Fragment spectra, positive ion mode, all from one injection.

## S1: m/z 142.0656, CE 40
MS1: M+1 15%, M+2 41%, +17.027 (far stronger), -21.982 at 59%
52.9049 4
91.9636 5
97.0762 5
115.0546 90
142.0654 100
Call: Ion formula C10H8N+; adduct and structure open. Retention 7.1 min.

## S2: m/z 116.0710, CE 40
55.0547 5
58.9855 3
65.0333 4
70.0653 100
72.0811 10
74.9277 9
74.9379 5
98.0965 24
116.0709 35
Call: Main product ions: 72.0811 C4H10N+, 70.0653 C4H8N+, 55.0547 C4H7+. Best structure, with high confidence: Proline, O=C(O)C1CCCN1 (C5H9NO2, [M+H]+). Class: Carboxylic acids and derivatives. Retention 7.2 min.
Candidates for C5H9NO2 [M+H]+, with the chance of each: Proline, O=C(O)C1CCCN1, p=0.93 | not listed, p=0.07

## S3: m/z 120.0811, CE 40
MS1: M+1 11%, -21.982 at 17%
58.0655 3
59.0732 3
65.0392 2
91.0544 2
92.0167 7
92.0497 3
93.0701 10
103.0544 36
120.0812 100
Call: Fragments: 103.0544 C8H7+, 93.0701 C7H9+, 92.0497 C6H6N+. Ion formula C8H10N+; adduct and structure open. Possibly formed in the source. Retention 6.7 min.

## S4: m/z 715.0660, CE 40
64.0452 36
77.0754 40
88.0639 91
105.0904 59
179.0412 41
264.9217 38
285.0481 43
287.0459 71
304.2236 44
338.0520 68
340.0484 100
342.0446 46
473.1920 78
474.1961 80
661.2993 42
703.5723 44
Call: Unknown. Retention 7.1 min.

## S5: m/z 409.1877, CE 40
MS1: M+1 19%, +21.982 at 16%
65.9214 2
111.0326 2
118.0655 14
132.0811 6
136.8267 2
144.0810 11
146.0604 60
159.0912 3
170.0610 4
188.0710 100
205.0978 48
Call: Main product ions: 205.0978 C11H13N2O2+, 188.0710 C11H10NO2+, 146.0604 C9H8NO+, 144.0810 C10H10N+, 132.0811 C9H10N+, 118.0655 C8H8N+. Ion formula C22H25N4O4+; adduct and structure open. Class: Indoles and derivatives. Retention 7.1 min.
Candidates for C11H12N2O2 [2M+H]+, with the chance of each: Tryptophan, NC(Cc1c[nH]c2ccccc12)C(=O)O, p=0.30 | not listed, p=0.70

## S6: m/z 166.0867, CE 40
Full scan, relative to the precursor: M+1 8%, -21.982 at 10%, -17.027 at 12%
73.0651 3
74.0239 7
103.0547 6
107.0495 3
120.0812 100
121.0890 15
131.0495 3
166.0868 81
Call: Assigned ions: 120.0812 C8H10N+, 103.0547 C8H7+, 74.0239 C2H4NO2+. Ion formula C9H12NO2+; adduct and structure open. Class: Carboxylic acids and derivatives. Retention 6.7 min.

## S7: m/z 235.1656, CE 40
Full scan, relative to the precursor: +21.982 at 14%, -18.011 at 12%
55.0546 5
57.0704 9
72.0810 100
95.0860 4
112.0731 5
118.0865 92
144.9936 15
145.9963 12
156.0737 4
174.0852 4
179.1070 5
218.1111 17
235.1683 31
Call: Main product ions: 118.0865 C5H12NO2+, 72.0810 C4H10N+, 57.0704 C4H9+, 55.0546 C4H7+. Ion formula C10H23N2O4+; adduct and structure open. Class: Carboxylic acids and derivatives. Retention 7.3 min.

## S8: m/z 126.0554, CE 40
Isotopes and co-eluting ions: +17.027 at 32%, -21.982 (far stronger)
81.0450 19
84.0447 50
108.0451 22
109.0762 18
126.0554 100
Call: Peaks explained: 108.0451 C6H6NO+, 84.0447 C4H6NO+. Ion formula C6H8NO2+; adduct and structure open. Possibly formed in the source. Retention 7.0 min.

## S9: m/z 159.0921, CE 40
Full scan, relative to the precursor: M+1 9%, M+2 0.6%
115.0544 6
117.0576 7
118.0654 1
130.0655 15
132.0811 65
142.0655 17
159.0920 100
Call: Main product ions: 142.0655 C10H8N+, 132.0811 C9H10N+, 130.0655 C9H8N+. C10H11N2+; most likely C10H10N2 as [M+H]+. No structure assigned. Retention 7.1 min.
Candidates for C10H10N2 [M+H]+, with the chance of each: 1,2,3,4-tetrahydropyrrolo[2,3-b]indole, c1ccc2c3c([nH]c2c1)NCC3, p=0.15 | not listed, p=0.85

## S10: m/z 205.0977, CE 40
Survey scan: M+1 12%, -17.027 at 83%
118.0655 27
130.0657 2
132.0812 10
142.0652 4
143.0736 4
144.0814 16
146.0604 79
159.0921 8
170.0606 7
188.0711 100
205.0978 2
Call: Assigned ions: 188.0711 C11H10NO2+, 159.0921 C10H11N2+, 146.0604 C9H8NO+, 144.0814 C10H10N+, 132.0812 C9H10N+, 118.0655 C8H8N+. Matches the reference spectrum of Tryptophan. Formula C11H12N2O2, ion [M+H]+, structure NC(Cc1c[nH]c2ccccc12)C(=O)O. The isomer O=C(O)CNCc1c[nH]c2ccccc12 fits about as well. Class: Organoheterocyclic compounds > Indoles and derivatives. Retention 7.0 min.

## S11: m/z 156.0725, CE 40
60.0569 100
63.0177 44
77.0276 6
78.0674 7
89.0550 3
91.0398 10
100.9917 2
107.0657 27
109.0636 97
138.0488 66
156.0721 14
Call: No confident match or formula. Retention 6.8 min.

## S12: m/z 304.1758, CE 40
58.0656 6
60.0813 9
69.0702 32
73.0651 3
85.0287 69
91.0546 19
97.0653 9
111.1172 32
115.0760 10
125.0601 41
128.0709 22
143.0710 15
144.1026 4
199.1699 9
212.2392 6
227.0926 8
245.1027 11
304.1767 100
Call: Main product ions: 125.0601 C7H9O2+, 111.1172 C8H15+, 85.0287 C4H5O2+. [M+H]+ of CAR 7:1;O2, C14H25NO6 (rule-based lipid annotation). Retention 7.0 min.

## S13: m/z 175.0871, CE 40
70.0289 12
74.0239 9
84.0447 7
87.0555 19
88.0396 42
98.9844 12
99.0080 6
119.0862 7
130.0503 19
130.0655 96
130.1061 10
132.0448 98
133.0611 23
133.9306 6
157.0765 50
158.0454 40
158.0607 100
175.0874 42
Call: Fragments: 158.0607 C10H8NO+, 157.0765 C10H9N2+, 132.0448 C8H6NO+, 130.0655 C9H8N+. Ion formula C10H11N2O+; adduct and structure open. Retention 7.0 min.

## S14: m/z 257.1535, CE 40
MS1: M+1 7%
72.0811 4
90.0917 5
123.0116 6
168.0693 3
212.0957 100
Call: Unassigned. Retention 7.2 min.

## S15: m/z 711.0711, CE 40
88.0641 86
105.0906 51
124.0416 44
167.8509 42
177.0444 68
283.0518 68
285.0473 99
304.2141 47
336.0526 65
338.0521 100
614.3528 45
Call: Unknown. Retention 7.0 min.

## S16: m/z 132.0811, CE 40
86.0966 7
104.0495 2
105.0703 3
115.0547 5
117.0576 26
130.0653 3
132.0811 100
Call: Main product ions: 115.0547 C9H7+, 105.0703 C8H9+. Ion formula C9H10N+; adduct and structure open. Class: Indoles and derivatives. Retention 7.1 min.

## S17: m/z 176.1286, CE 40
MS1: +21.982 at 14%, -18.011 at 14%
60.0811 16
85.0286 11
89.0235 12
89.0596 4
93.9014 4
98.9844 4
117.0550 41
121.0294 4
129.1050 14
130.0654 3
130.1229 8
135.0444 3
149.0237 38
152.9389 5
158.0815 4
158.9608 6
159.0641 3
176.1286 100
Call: Fragment formulas: 117.0550 C5H9O3+, 60.0811 C3H10N+. Ion formula C8H18NO3+; adduct and structure open. Retention 7.2 min.

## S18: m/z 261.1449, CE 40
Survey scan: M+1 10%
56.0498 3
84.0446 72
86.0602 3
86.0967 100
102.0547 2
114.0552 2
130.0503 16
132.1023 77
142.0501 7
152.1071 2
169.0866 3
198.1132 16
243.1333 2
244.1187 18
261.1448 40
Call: Neutral losses: H3N (ammonia) to 244.1187, C5H7NO3 (pyroglutamic acid) to 132.1023. Diagnostic: 86.0967 leucine/isoleucine immonium. C11H20N2O5, seen as [M+H]+. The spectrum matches gamma-Glutamylleucine, C(CC(N)C(=O)O)C(=O)NC(CC(C)C)C(=O)O (MSI level 2). Stereochemistry is not determined. Belongs to Organic acids and derivatives / Carboxylic acids and derivatives. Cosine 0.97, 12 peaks. Retention 6.9 min.

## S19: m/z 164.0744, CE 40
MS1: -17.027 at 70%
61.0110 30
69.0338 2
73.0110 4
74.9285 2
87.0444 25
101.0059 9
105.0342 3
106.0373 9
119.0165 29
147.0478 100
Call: Main product ions: 147.0478 C6H11O2S+, 119.0165 C4H7O2S+, 101.0059 C4H5OS+, 87.0444 C4H7O2+, 73.0110 C3H5S+, 61.0110 C2H5S+. Ion formula C6H14NO2S+; adduct and structure open. Class: Carboxylic acids and derivatives. Retention 7.3 min.

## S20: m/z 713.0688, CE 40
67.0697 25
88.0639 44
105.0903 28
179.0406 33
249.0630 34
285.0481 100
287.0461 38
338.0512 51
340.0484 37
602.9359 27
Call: No confident match or formula. Retention 7.0 min.

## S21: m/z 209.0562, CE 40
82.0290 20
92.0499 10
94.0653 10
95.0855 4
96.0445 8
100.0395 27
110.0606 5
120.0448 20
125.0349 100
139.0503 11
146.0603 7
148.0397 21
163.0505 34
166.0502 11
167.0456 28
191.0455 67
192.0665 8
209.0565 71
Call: Main product ions: 191.0455 C9H7N2O3+, 167.0456 C7H7N2O3+, 163.0505 C8H7N2O2+, 148.0397 C8H6NO2+, 125.0349 C5H5N2O2+, 100.0395 C4H6NO2+. Ion formula C9H9N2O4+; adduct and structure open. Retention 7.0 min.

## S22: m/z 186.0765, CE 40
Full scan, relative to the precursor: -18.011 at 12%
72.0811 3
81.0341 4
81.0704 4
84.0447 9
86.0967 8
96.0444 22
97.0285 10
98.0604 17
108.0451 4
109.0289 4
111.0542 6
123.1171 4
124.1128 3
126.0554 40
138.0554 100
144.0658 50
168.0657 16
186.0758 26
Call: Ion formula C8H12NO4+; adduct and structure open. Class: Organooxygen compounds. Retention 6.9 min.
Candidates, with the chance of each: N-acetylglucosamine, CC(=O)NC1C(O)OC(CO)C(O)C1O as [M+H-2H2O]+, p=0.30 | N-Acetyl-D-Mannosamine, CC(=O)NC(C=O)C(O)C(O)C(O)CO as [M+H-2H2O]+, p=0.13 | CC(=O)NC1C2OCC(O2)C(O)C1O as [M+H-H2O]+, p=0.09 | 2-Acetamidoglucal, CC(=O)NC1=COC(CO)C(O)C1O as [M+H-H2O]+, p=0.08 | CC(=O)NC1=CC(O)C(CO)OC1O as [M+H-H2O]+, p=0.06 | not listed, p=0.34

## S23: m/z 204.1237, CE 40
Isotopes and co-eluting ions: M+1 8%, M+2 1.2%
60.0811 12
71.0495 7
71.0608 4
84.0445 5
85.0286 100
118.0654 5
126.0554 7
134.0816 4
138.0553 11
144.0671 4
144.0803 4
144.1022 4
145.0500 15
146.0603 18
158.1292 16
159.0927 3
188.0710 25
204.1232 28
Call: Fragment formulas: 145.0500 C6H9O4+, 138.0553 C7H8NO2+, 85.0286 C4H5O2+, 60.0811 C3H10N+. Ion formula C9H18NO4+; adduct and structure open. Retention 7.0 min.

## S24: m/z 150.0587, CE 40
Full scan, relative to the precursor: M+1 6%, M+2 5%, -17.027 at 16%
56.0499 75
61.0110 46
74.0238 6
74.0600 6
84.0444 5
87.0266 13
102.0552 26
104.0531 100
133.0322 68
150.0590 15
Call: Losses: H3N (ammonia) to 133.0322, CH2O2 (formic acid (or H2O + CO)) to 104.0531, CH4S (methanethiol) to 102.0552. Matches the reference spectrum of Methionine. Formula C5H11NO2S, ion [M+H]+, structure CSCCC(N)C(=O)O. Stereochemistry is not determined. Belongs to Organic acids and derivatives > Carboxylic acids and derivatives. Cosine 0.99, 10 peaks. Retention 6.7 min.

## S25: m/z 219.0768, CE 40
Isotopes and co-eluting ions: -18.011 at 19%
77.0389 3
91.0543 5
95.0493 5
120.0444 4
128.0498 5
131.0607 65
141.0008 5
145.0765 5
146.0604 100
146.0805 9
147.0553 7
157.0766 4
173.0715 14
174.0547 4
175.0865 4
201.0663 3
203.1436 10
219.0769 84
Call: Fragments: 173.0715 C10H9N2O+, 147.0553 C8H7N2O+, 146.0604 C9H8NO+, 131.0607 C8H7N2+, 128.0498 C9H6N+, 91.0543 C7H7+. Ion formula C11H11N2O3+; adduct and structure open. Retention 7.0 min.

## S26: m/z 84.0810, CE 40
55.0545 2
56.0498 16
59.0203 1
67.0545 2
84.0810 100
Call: Assigned ions: 67.0545 C5H7+, 56.0498 C3H6N+, 55.0545 C4H7+. Ion formula C5H10N+; adduct and structure open. Retention 7.3 min.
Candidates, with the chance of each: Prolinol, OCC1CCCN1 as [M+H-H2O]+, p=0.07 | piperidin-3-ol, OC1CCCNC1 as [M+H-H2O]+, p=0.07 | Tetrahydropyridine, C1=CNCCC1 as [M+H]+, p=0.05 | not listed, p=0.81

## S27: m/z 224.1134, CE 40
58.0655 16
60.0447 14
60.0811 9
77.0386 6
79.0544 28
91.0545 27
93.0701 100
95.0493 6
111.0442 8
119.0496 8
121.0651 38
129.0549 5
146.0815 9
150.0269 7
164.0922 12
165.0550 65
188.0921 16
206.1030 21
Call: Peaks explained: 206.1030 C8H16NO5+, 188.0921 C8H14NO4+, 93.0701 C7H9+, 91.0545 C7H7+, 79.0544 C6H7+, 58.0655 C3H8N+. C8H18NO6+; most likely C8H17NO6 as [M+H]+. No structure assigned. Class: Organooxygen compounds. Retention 6.8 min.
Candidates for C8H17NO6 [M+H]+, with the chance of each: N-(1,3,4,5,6-pentahydroxyhexan-2-yl)acetamide, CC(=O)NC(CO)C(O)C(O)C(O)CO, p=0.23 | N-[(2S,3R,4R,5R)-2,3,4,5,6-pentahydroxyhexyl]acetamide, CC(=O)NCC(O)C(O)C(O)C(O)CO, p=0.11 | CC(=O)NCC(O)OC(CO)C(O)CO, p=0.05 | not listed, p=0.61

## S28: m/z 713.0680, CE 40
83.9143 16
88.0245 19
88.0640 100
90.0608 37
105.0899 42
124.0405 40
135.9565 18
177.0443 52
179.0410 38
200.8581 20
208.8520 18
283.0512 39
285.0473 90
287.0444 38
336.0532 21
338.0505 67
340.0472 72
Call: Unassigned. Retention 7.2 min.

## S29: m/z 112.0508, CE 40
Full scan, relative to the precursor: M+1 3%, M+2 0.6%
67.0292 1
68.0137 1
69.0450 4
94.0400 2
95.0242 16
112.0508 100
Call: [M+H]+, C4H5N3O, N=c1ccnc(O)[nH]1, Cytosine [level 2]. Belongs to Organoheterocyclic compounds / Diazines. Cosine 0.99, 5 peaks. Retention 6.9 min.

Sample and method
Instrument: Thermo Q Exactive HF-X Orbitrap
Method: positive ion data-dependent MS/MS
Run type: pooled QC
This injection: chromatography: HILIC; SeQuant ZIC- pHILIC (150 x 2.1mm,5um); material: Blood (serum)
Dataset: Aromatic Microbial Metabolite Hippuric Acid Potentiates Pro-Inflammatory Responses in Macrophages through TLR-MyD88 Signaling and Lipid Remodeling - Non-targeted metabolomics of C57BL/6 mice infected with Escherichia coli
